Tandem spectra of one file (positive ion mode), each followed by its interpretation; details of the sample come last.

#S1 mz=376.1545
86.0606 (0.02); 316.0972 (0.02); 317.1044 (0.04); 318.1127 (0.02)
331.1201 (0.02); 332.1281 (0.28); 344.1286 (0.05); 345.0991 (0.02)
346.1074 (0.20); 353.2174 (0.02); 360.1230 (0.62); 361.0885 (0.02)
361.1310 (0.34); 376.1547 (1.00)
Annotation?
Composition C23H22NO4+; not identified further. (p = 0.99). Energy setting: 27.5.
Peak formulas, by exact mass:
  332.1281 C21H18NO3+ (C2H4O lost)
  344.1286 C22H18NO3+ (CH4O lost)
  346.1074 C21H16NO4+ (C2H6 lost)
  360.1230 C22H18NO4+ (CH4 lost)
  361.1310 C22H19NO4+•
  376.1547 precursor

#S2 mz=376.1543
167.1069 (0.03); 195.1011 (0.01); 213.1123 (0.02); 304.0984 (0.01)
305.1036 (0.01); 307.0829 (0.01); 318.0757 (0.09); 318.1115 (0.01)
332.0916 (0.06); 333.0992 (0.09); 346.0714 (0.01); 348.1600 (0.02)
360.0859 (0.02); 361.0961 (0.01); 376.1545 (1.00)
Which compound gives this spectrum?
Composition C23H22NO4+; not identified further. (p = 0.99). Energy setting: 27.5.
Peak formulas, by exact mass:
  167.1069 C10H15O2+
  195.1011 C11H15O3+ (C12H7NO lost)
  305.1036 C19H15NO3+•
  318.0757 C19H12NO4+ (C4H10 lost)
  318.1115 C20H16NO3+ (C3H6O lost)
  332.0916 C20H14NO4+ (C3H8 lost)
  333.0992 C20H15NO4+•
  348.1600 C22H22NO3+ (CO lost)
  376.1545 precursor

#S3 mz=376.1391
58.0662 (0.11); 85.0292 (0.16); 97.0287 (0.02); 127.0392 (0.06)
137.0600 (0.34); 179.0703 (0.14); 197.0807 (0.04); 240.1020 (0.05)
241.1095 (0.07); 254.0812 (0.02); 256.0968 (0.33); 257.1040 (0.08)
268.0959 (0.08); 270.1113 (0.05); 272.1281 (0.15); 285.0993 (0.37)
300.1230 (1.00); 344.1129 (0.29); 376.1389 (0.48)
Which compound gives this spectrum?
Ion C19H22NO7+, likely [M+H]+ of C19H21NO7; structure open. (p = 0.79). Energy setting: 27.5.
Peak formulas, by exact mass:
  58.0662 C3H8N+
  85.0292 C4H5O2+
  127.0392 C6H7O3+
  137.0600 C8H9O2+
  179.0703 C10H11O3+ (C9H11NO4 lost)
  197.0807 C10H13O4+ (C9H9NO3 lost)
  240.1020 C15H14NO2+ (C4H8O5 lost)
  256.0968 C15H14NO3+ (C4H8O4 lost)
  272.1281 C16H18NO3+ (C3H4O4 lost)
  285.0993 C16H15NO4+•
  300.1230 C17H18NO4+ (C2H4O3 lost)
  344.1129 C18H18NO6+ (CH4O lost)
  376.1389 precursor

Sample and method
Study organism: Coptis chinensis
MS platform: Q Exactive
Title: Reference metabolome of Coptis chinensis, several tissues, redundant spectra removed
